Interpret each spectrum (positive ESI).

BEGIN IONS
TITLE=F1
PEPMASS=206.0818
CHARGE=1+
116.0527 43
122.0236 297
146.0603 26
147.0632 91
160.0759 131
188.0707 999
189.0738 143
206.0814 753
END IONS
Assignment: Likely formula C11H11NO3 ([M+H]+, ion C11H12NO3+). tR 220 s.
Assigned peaks: 206.0814 = C11H12NO3+ precursor | 188.0707 = C11H10NO2+ (H2O lost) | 160.0759 = C10H10NO+ (CH2O2 lost) | 122.0236 = C6H4NO2+ (C5H8O lost)
Structure candidates for C11H11NO3 [M+H]+, most likely first: C#CCCC(=O)Nc1c(O)cccc1O (in silico) (14%) | 3-[(4-hydroxyanilino)methylidene]oxolan-2-one, O=C1OCCC1=CNc1ccc(O)cc1 (5%) | something else (81%)

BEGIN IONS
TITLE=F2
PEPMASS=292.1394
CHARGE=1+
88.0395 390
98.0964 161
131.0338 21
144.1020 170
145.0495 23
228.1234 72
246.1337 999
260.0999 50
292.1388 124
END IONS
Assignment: Likely formula C12H21NO7 ([M+H]+, ion C12H22NO7+). tR 224 s.
Assigned peaks: 292.1388 = C12H22NO7+ precursor | 246.1337 = C11H20NO5+ (CH2O2 lost) | 228.1234 = C11H18NO4+ (CH2O2 + H2O lost) | 144.1020 = C7H14NO2+ | 98.0964 = C6H12N+ | 88.0395 = C3H6NO2+

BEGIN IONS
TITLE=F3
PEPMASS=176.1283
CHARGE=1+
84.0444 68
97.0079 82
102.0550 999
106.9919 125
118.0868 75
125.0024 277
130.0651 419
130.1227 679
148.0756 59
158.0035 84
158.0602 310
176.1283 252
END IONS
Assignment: Likely formula C8H17NO3 ([M+H]+, ion C8H18NO3+). Likely class: Carboxylic acids and derivatives. tR 226 s.
Assigned peaks: 176.1283 = C8H18NO3+ precursor | 130.1227 = C7H16NO+ (CH2O2 lost) | 118.0868 = C5H12NO2+ (C3H6O lost) | 102.0550 = C4H8NO2+ (C4H10O lost) | 84.0444 = C4H6NO+ (C4H12O2 lost)

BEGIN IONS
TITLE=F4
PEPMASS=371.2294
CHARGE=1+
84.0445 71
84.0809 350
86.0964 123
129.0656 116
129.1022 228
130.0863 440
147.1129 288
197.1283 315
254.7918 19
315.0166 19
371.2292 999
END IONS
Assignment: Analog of PyroGlu-Pro-Lys (NCCCCC(NC(=O)C1CCCN1C(=O)C1CCC(=O)N1)C(=O)O); mass difference +16.0313, +CH4. (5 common, 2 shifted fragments) Likely C17H30N4O5, observed as [M+H]+. Treat the relationship as a lead only. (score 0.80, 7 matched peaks). tR 227 s.
Assigned peaks: 371.2292 = C17H31N4O5+ precursor | 197.1283 = C10H17N2O2+ | 147.1129 = C6H15N2O2+ | 130.0863 = C6H12NO2+ | 129.1022 = C6H13N2O+ | 86.0964 = C5H12N+ | 84.0809 = C5H10N+ | 84.0445 = C4H6NO+

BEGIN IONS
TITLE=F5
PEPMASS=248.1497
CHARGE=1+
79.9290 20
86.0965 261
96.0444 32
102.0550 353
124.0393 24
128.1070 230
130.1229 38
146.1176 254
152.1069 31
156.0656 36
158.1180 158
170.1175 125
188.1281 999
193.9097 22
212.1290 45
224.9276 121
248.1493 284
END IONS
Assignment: Likely formula C11H21NO5 ([M+H]+, ion C11H22NO5+). Likely class: Carboxylic acids and derivatives. tR 229 s.
Assigned peaks: 248.1493 = C11H22NO5+ precursor | 212.1290 = C11H18NO3+ (2 H2O lost) | 188.1281 = C9H18NO3+ (C2H4O2 lost) | 170.1175 = C9H16NO2+ (C2H6O3 lost) | 158.1180 = C8H16NO2+ (C3H6O3 lost) | 146.1176 = C7H16NO2+ | 128.1070 = C7H14NO+ | 102.0550 = C4H8NO2+ | 86.0965 = C5H12N+

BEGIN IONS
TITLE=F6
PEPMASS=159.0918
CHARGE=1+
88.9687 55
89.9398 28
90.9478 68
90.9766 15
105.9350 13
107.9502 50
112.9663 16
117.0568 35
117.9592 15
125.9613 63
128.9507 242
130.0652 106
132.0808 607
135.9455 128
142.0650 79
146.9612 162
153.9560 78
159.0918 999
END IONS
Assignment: Composition C10H11N2+; not identified further. tR 233 s.
Assigned peaks: 159.0918 = C10H11N2+ precursor | 142.0650 = C10H8N+ (NH3 lost) | 132.0808 = C9H10N+ (HCN lost) | 130.0652 = C9H8N+ (CH3N lost)

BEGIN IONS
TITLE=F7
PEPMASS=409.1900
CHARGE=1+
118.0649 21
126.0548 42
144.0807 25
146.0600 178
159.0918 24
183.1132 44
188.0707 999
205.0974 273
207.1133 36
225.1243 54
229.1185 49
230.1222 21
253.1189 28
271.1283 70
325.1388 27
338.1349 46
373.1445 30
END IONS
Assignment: Composition C22H25N4O4+; not identified further. Likely class: Indoles and derivatives. tR 235 s.
Assigned peaks: 229.1185 = C10H17N2O4+ | 225.1243 = C11H17N2O3+ | 205.0974 = C11H13N2O2+ | 188.0707 = C11H10NO2+ | 183.1132 = C9H15N2O2+ | 146.0600 = C9H8NO+ | 126.0548 = C6H8NO2+
Structure candidates for C11H12N2O2 [2M+H]+, most likely first: Tryptophan, NC(Cc1c[nH]c2ccccc12)C(=O)O (30%) | something else (70%)

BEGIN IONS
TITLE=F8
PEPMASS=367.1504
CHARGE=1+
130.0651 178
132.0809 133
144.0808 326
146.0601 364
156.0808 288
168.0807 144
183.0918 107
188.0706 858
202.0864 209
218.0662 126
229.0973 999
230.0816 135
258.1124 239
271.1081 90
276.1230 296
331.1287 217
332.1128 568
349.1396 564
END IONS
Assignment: C17H22N2O7, [M+H]+: 1-beta-D-Glucopyranosyl-L-tryptophan or an isomer (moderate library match). C(N)(Cc1cn(C2OC(CO)C(O)C(O)C2O)c2ccccc12)C(=O)O. tR 237 s.
Assigned peaks: 332.1128 = C17H18NO6+ (H2O + NH3 lost) | 276.1230 = C15H18NO4+ (C2H5NO3 lost) | 258.1124 = C15H16NO3+ | 230.0816 = C13H12NO3+ | 229.0973 = C13H13N2O2+ | 218.0662 = C8H12NO6+ | 202.0864 = C12H12NO2+ | 188.0706 = C11H10NO2+ | 183.0918 = C12H11N2+ | 168.0807 = C12H10N+ | 156.0808 = C11H10N+ | 146.0601 = C9H8NO+ | 144.0808 = C10H10N+ | 132.0809 = C9H10N+ | 130.0651 = C9H8N+

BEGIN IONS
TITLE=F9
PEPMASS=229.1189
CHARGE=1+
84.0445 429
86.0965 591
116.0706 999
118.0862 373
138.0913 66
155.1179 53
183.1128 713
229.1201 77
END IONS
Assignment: Composition C10H17N2O4+; not identified further. Likely class: Carboxylic acids and derivatives. tR 239 s.
Assigned peaks: 229.1201 = C10H17N2O4+ precursor | 183.1128 = C9H15N2O2+ (CH2O2 lost) | 155.1179 = C8H15N2O+ (C2H2O3 lost) | 138.0913 = C8H12NO+ (C2H5NO3 lost) | 118.0862 = C5H12NO2+ | 116.0706 = C5H10NO2+ | 86.0965 = C5H12N+ | 84.0445 = C4H6NO+

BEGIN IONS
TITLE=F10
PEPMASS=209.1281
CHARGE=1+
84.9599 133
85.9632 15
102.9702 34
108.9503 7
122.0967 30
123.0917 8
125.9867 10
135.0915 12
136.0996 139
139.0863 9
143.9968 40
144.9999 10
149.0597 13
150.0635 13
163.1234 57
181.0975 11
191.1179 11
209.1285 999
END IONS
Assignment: Composition C11H17N2O2+; not identified further. tR 240 s.
Assigned peaks: 209.1285 = C11H17N2O2+ precursor | 191.1179 = C11H15N2O+ (H2O lost) | 181.0975 = C9H13N2O2+ (C2H4 lost) | 163.1234 = C10H15N2+ (CH2O2 lost) | 149.0597 = C9H9O2+ (C2H8N2 lost) | 139.0863 = C7H11N2O+ (C4H6O lost) | 136.0996 = C8H12N2+• | 135.0915 = C8H11N2+ (C3H6O2 lost) | 123.0917 = C7H11N2+ (C4H6O2 lost) | 122.0967 = C8H12N+ (C3H5NO2 lost)

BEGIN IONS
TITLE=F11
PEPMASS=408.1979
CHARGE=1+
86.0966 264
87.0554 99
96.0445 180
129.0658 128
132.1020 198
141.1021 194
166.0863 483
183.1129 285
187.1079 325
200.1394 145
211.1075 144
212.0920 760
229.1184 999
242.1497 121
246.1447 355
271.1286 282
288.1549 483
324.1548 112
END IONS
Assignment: Likely formula C16H29N3O9 ([M+H]+, ion C16H30N3O9+). tR 243 s.
Assigned peaks: 324.1548 = C15H22N3O5+ (CH8O4 lost) | 288.1549 = C12H22N3O5+ | 271.1286 = C12H19N2O5+ | 246.1447 = C10H20N3O4+ | 242.1497 = C11H20N3O3+ | 229.1184 = C10H17N2O4+ | 212.0920 = C10H14NO4+ | 211.1075 = C10H15N2O3+ | 200.1394 = C9H18N3O2+ | 187.1079 = C8H15N2O3+ | 183.1129 = C9H15N2O2+ | 166.0863 = C9H12NO2+ | 141.1021 = C7H13N2O+ | 132.1020 = C6H14NO2+ | 129.0658 = C5H9N2O2+ | 96.0445 = C5H6NO+ | 87.0554 = C3H7N2O+ | 86.0966 = C5H12N+
Structure candidates for C16H29N3O9 [M+H]+, most likely first: CC(C)CC(NC(=O)C(N)CC(=O)NC1OC(CO)C(O)C(O)C1O)C(=O)O (in silico) (11%) | CCC(C)C(NC(=O)C(N)CC(=O)NC1OC(CO)C(O)C(O)C1O)C(=O)O (in silico) (4%) | something else (85%)

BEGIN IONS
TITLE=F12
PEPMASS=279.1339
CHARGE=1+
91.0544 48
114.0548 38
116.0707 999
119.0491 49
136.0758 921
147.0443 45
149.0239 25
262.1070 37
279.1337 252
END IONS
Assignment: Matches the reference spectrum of tyrosyl-proline. Formula C14H18N2O4, ion [M+H]+, structure NC(Cc1ccc(O)cc1)C(=O)N1CCCC1C(=O)O. Class: Organic acids and derivatives / Carboxylic acids and derivatives. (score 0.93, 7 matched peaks). tR 244 s.
Assigned peaks: 279.1337 = C14H19N2O4+ precursor | 262.1070 = C14H16NO4+ (NH3 lost) | 147.0443 = C9H7O2+ | 136.0758 = C8H10NO+ tyrosine immonium | 119.0491 = C8H7O+ | 116.0707 = C5H10NO2+ (piece *N1CCCC1C(=O)O) | 114.0548 = C5H8NO2+ (piece *N1CCCC1C(=O)O) | 91.0544 = C7H7+ benzyl/tropylium

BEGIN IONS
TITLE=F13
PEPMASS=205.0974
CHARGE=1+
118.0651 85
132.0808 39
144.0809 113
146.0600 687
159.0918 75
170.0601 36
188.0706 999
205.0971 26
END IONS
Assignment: Neutral formula C11H12N2O2 ([M+H]+); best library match Tryptophan, SMILES NC(Cc1c[nH]c2ccccc12)C(=O)O. The isomer O=C(O)CNCc1c[nH]c2ccccc12 fits about as well. Compound class: Organoheterocyclic compounds > Indoles and derivatives. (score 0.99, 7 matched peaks). tR 246 s.
Assigned peaks: 205.0971 = C11H13N2O2+ precursor | 188.0706 = C11H10NO2+ (NH3 lost) | 170.0601 = C11H8NO+ (H2O + NH3 lost) | 159.0918 = C10H11N2+ (CH2O2 lost) | 146.0600 = C9H8NO+ (C2H5NO lost) | 144.0809 = C10H10N+ (CH3NO2 lost) | 132.0808 = C9H10N+ (C2H3NO2 lost) | 118.0651 = C8H8N+ (C3H5NO2 lost)

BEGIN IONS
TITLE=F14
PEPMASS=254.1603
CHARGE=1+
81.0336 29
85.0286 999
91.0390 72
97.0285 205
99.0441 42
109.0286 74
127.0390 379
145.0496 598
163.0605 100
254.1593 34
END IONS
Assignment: Likely formula C10H20O6 ([M+NH4]+, ion C10H24NO6+). tR 246 s.
Assigned peaks: 254.1593 = C10H24NO6+ precursor | 127.0390 = C6H7O3+ | 109.0286 = C6H5O2+ | 99.0441 = C5H7O2+ | 97.0285 = C5H5O2+ | 91.0390 = C3H7O3+ | 85.0286 = C4H5O2+
Structure candidates for C10H20O6 [M+NH4]+, most likely first: Butyl-a-glucopyranoside, CCCCOC1OC(CO)C(O)C(O)C1O (15%) | 2-butan-2-yloxy-6-(hydroxymethyl)oxane-3,4,5-triol, CCC(C)OC1OC(CO)C(O)C(O)C1O (9%) | 2-(hydroxymethyl)-6-(2-methylpropoxy)oxane-3,4,5-triol, CC(C)COC1OC(CO)C(O)C(O)C1O (7%) | n-butyl-beta-d-fructopyranoside, CCCCOC1(CO)OCC(O)C(O)C1O (3%) | something else (66%)

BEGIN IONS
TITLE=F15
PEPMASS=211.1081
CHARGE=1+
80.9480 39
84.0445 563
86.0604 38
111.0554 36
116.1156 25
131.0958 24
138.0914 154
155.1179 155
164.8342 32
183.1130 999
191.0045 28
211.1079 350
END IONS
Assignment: Composition C10H15N2O3+; not identified further. Likely class: Carboxylic acids and derivatives. tR 246 s.
Assigned peaks: 211.1079 = C10H15N2O3+ precursor | 183.1130 = C9H15N2O2+ (CO lost) | 155.1179 = C8H15N2O+ (C2O2 lost) | 138.0914 = C8H12NO+ (C2H3NO2 lost) | 84.0445 = C4H6NO+

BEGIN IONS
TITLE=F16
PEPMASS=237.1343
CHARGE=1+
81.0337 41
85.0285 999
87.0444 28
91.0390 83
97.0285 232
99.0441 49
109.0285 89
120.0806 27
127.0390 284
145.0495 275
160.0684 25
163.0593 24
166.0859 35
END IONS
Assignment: Likely formula C10H20O6 ([M+H]+, ion C10H21O6+). Likely class: Organooxygen compounds. tR 248 s.
Assigned peaks: 127.0390 = C6H7O3+ | 109.0285 = C6H5O2+ | 99.0441 = C5H7O2+ | 97.0285 = C5H5O2+ | 91.0390 = C3H7O3+ | 85.0285 = C4H5O2+ | 81.0337 = C5H5O+
Structure candidates for C10H20O6 [M+H]+, most likely first: Butyl-a-glucopyranoside, CCCCOC1OC(CO)C(O)C(O)C1O (11%) | 2-butan-2-yloxy-6-(hydroxymethyl)oxane-3,4,5-triol, CCC(C)OC1OC(CO)C(O)C(O)C1O (5%) | 2-(hydroxymethyl)-6-(2-methylpropoxy)oxane-3,4,5-triol, CC(C)COC1OC(CO)C(O)C(O)C1O (5%) | something else (79%)

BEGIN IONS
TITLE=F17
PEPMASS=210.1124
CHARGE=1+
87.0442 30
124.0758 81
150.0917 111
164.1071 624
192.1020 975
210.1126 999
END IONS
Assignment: Composition C11H16NO3+; not identified further. tR 249 s.
Assigned peaks: 210.1126 = C11H16NO3+ precursor | 192.1020 = C11H14NO2+ (H2O lost) | 164.1071 = C10H14NO+ (CH2O2 lost) | 150.0917 = C9H12NO+ (C2H4O2 lost) | 124.0758 = C7H10NO+ (C4H6O2 lost)

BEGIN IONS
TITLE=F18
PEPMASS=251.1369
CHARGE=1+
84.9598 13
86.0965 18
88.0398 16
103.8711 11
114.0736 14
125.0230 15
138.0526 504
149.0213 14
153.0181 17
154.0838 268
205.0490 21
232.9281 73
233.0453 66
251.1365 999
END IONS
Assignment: Likely formula C11H20N2O3 ([M+Na]+, ion C11H20N2NaO3+). Likely class: Carboxylic acids and derivatives. tR 249 s.
Assigned peaks: 251.1365 = C11H20N2NaO3+ precursor | 154.0838 = C6H13NNaO2+ (C5H7NO lost) | 138.0526 = C5H9NNaO2+
Structure candidates for C11H20N2O3 [M+Na]+, most likely first: Leucylproline, CC(C)CC(N)C(=O)N1CCCC1C(=O)O (19%) | H-Ile-Pro-OH, CCC(C)C(N)C(=O)N1CCCC1C(=O)O (13%) | Pro-ile, CCC(C)C(NC(=O)C1CCCN1)C(=O)O (5%) | something else (63%)

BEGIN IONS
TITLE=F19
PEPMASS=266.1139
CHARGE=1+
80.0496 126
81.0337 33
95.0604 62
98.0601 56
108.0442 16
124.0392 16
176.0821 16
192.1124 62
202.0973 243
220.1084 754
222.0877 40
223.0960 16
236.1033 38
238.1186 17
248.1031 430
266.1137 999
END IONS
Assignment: Likely formula C12H15N3O4 ([M+H]+, ion C12H16N3O4+). Likely class: Carboxylic acids and derivatives. tR 251 s.
Assigned peaks: 266.1137 = C12H16N3O4+ precursor | 248.1031 = C12H14N3O3+ (H2O lost) | 236.1033 = C11H14N3O3+ (CH2O lost) | 222.0877 = C10H12N3O3+ (C2H4O lost) | 220.1084 = C11H14N3O2+ (CH2O2 lost) | 202.0973 = C11H12N3O+ (CH2O2 + H2O lost) | 192.1124 = C10H14N3O+ (C2H2O3 lost) | 98.0601 = C5H8NO+ | 95.0604 = C5H7N2+ | 81.0337 = C5H5O+ | 80.0496 = C5H6N+

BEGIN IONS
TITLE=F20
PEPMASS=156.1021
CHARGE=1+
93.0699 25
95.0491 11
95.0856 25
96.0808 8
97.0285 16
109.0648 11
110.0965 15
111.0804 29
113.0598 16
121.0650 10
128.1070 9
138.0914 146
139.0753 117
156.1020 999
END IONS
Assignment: Likely formula C8H13NO2 ([M+H]+, ion C8H14NO2+). tR 254 s.
Assigned peaks: 156.1020 = C8H14NO2+ precursor | 139.0753 = C8H11O2+ (NH3 lost) | 138.0914 = C8H12NO+ (H2O lost) | 128.1070 = C7H14NO+ (CO lost) | 121.0650 = C8H9O+ (H2O + NH3 lost) | 113.0598 = C6H9O2+ (C2H5N lost) | 111.0804 = C7H11O+ (CH3NO lost) | 110.0965 = C7H12N+ (CH2O2 lost) | 109.0648 = C7H9O+ (CH5NO lost) | 97.0285 = C5H5O2+ (C3H9N lost) | 96.0808 = C6H10N+ (C2H4O2 lost) | 95.0856 = C7H11+ (CH3NO2 lost) | 95.0491 = C6H7O+ (C2H7NO lost) | 93.0699 = C7H9+ (CH5NO2 lost)

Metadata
MS platform: Q-Exactive
Preparation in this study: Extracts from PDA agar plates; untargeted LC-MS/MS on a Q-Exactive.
Run type: medium control
Medium: PDA agar
Title: Fusarium - Serratia Interaction
